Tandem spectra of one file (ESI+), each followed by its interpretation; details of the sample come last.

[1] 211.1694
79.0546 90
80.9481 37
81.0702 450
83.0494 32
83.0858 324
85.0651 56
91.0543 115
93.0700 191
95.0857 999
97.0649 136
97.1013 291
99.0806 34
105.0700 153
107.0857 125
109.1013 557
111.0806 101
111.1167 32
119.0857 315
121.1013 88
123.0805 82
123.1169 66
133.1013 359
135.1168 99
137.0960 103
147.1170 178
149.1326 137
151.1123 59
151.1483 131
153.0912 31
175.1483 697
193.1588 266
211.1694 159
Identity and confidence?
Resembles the [M+H-H2O]+ spectrum of 3-hydroxylauric acid (CCCCCCCCCC(O)CC(=O)O, m/z 199.1693); the precursor differs by +C. That gives C13H23O2+. The formula is firmer than the structure. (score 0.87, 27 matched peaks). Elutes at 553 s.
Peak assignments: 79.0546 = C6H7+ | 81.0702 = C6H9+ | 83.0494 = C5H7O+ | 83.0858 = C6H11+ | 85.0651 = C5H9O+ | 91.0543 = C7H7+ | 93.0700 = C7H9+ | 95.0857 = C7H11+ | 97.0649 = C6H9O+ | 97.1013 = C7H13+ | 99.0806 = C6H11O+ | 105.0700 = C8H9+ | 107.0857 = C8H11+ | 109.1013 = C8H13+ | 111.0806 = C7H11O+ | 111.1167 = C8H15+ | 121.1013 = C9H13+ loss of C4H10O2 | 123.0805 = C8H11O+ loss of C5H12O | 123.1169 = C9H15+ loss of C4H8O2 | 133.1013 = C10H13+ loss of C3H10O2 | 135.1168 = C10H15+ loss of C3H8O2 | 137.0960 = C9H13O+ loss of C4H10O | 147.1170 = C11H15+ loss of C2H8O2 | 149.1326 = C11H17+ loss of C2H6O2 | 151.1123 = C10H15O+ loss of C3H8O | 151.1483 = C11H19+ loss of C2H4O2 | 175.1483 = C13H19+ loss of 2 H2O | 193.1588 = C13H21O+ loss of H2O | 211.1694 = C13H23O2+ precursor

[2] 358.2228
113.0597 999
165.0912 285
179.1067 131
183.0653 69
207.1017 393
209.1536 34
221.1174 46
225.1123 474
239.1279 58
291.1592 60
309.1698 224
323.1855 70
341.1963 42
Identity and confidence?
C18H32NO6+; most likely C18H28O6 as [M+NH4]+. No structure assigned. (p = 0.95). Elutes at 555 s.
Peak assignments: 113.0597 = C6H9O2+ | 165.0912 = C10H13O2+ | 179.1067 = C11H15O2+ | 183.0653 = C9H11O4+ | 225.1123 = C12H17O4+ | 239.1279 = C13H19O4+ | 291.1592 = C17H23O4+ loss of CH9NO2 | 309.1698 = C17H25O5+ loss of CH7NO | 323.1855 = C18H27O5+ loss of H2O + NH3 | 341.1963 = C18H29O6+ loss of NH3

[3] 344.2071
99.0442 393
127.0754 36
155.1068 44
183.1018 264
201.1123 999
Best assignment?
Ion formula C17H30NO6+; adduct and structure open. (p = 0.95). Elutes at 559 s.
Peak assignments: 99.0442 = C5H7O2+ | 155.1068 = C9H15O2+ | 183.1018 = C10H15O3+ | 201.1123 = C10H17O4+

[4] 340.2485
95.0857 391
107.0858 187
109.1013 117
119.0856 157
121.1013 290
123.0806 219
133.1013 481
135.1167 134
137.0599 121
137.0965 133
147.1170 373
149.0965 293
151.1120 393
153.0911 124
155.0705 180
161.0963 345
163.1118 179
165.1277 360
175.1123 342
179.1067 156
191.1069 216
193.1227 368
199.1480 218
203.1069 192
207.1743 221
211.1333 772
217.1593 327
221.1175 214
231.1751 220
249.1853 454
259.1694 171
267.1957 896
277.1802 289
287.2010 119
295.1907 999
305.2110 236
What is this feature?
Ion formula C19H34NO4+; adduct and structure open. (p = 0.97). Elutes at 559 s.
Peak assignments: 95.0857 = C7H11+ | 107.0858 = C8H11+ | 109.1013 = C8H13+ | 119.0856 = C9H11+ | 121.1013 = C9H13+ | 123.0806 = C8H11O+ | 133.1013 = C10H13+ | 135.1167 = C10H15+ | 137.0599 = C8H9O2+ | 137.0965 = C9H13O+ | 147.1170 = C11H15+ | 149.0965 = C10H13O+ | 151.1120 = C10H15O+ | 153.0911 = C9H13O2+ | 155.0705 = C8H11O3+ | 161.0963 = C11H13O+ | 163.1118 = C11H15O+ | 165.1277 = C11H17O+ | 175.1123 = C12H15O+ | 179.1067 = C11H15O2+ | 193.1227 = C12H17O2+ | 207.1743 = C14H23O+ | 211.1333 = C12H19O3+ | 231.1751 = C16H23O+ | 249.1853 = C16H25O2+ loss of C3H9NO2 | 259.1694 = C17H23O2+ loss of C2H11NO2 | 267.1957 = C16H27O3+ loss of C3H7NO | 277.1802 = C17H25O3+ loss of C2H9NO | 287.2010 = C19H27O2+ loss of 2 H2O + NH3 | 295.1907 = C17H27O4+ loss of C2H7N | 305.2110 = C19H29O3+ loss of H2O + NH3

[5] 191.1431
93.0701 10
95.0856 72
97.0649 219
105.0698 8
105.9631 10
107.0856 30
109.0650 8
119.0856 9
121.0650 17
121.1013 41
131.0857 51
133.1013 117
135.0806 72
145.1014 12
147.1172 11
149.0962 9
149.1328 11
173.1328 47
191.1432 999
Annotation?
C13H19O+; most likely C13H18O as [M+H]+. No structure assigned. (p = 0.89). Elutes at 560 s.
Structure candidates for C13H18O [M+H]+, most likely first: 4a,5,6-trimethyl-3,4,5,6-tetrahydronaphthalen-2-one, CC1C=CC2=CC(=O)CCC2(C)C1C, p=0.11 | 4a,6,6-trimethyl-4,5-dihydro-3H-naphthalen-2-one, CC1(C)C=CC2=CC(=O)CCC2(C)C1, p=0.11 | something else, p=0.78
Peak assignments: 93.0701 = C7H9+ loss of C6H10O | 95.0856 = C7H11+ loss of C6H8O | 97.0649 = C6H9O+ loss of C7H10 | 107.0856 = C8H11+ loss of C5H8O | 119.0856 = C9H11+ loss of C4H8O | 121.0650 = C8H9O+ loss of C5H10 | 121.1013 = C9H13+ loss of C4H6O | 131.0857 = C10H11+ loss of C3H8O | 133.1013 = C10H13+ loss of C3H6O | 135.0806 = C9H11O+ loss of C4H8 | 145.1014 = C11H13+ loss of C2H6O | 147.1172 = C11H15+ loss of C2H4O | 149.0962 = C10H13O+ loss of C3H6 | 149.1328 = C11H17+ loss of C2H2O | 173.1328 = C13H17+ loss of H2O | 191.1432 = C13H19O+ precursor

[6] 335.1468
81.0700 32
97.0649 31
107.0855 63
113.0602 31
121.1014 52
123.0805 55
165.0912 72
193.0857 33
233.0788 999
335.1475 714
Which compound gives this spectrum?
C16H24NaO6+; most likely C16H24O6 as [M+Na]+. No structure assigned. (p = 0.97). Elutes at 563 s.
Peak assignments: 107.0855 = C8H11+ | 121.1014 = C9H13+ | 123.0805 = C8H11O+ | 165.0912 = C10H13O2+ | 233.0788 = C11H14NaO4+ | 335.1475 = C16H24NaO6+ precursor

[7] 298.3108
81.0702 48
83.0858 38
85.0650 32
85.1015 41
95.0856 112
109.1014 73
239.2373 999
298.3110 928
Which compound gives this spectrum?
Ion formula C19H40NO+; adduct and structure open. (p = 1.00). Elutes at 563 s.
Structure candidates for C19H40NO [M]+, most likely first: trimethyl(5-oxohexadecyl)azanium, CCCCCCCCCCCC(=O)CCCC[N+](C)(C)C, p=0.50 | something else, p=0.50
Peak assignments: 81.0702 = C6H9+ | 85.1015 = C6H13+ | 95.0856 = C7H11+ | 109.1014 = C8H13+ | 239.2373 = C16H31O+ loss of C3H9N | 298.3110 = C19H40NO+ precursor

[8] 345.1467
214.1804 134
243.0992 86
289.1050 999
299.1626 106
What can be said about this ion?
Unknown. Elutes at 564 s.

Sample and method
Source given for the study: Ocean Environmental Samples
MS platform: Q Exactive
Method: Q Exactive LC-MS
Data set: 220420 PlumesBlooms EnvMetabOrbi
Tags: Ocean
Accession: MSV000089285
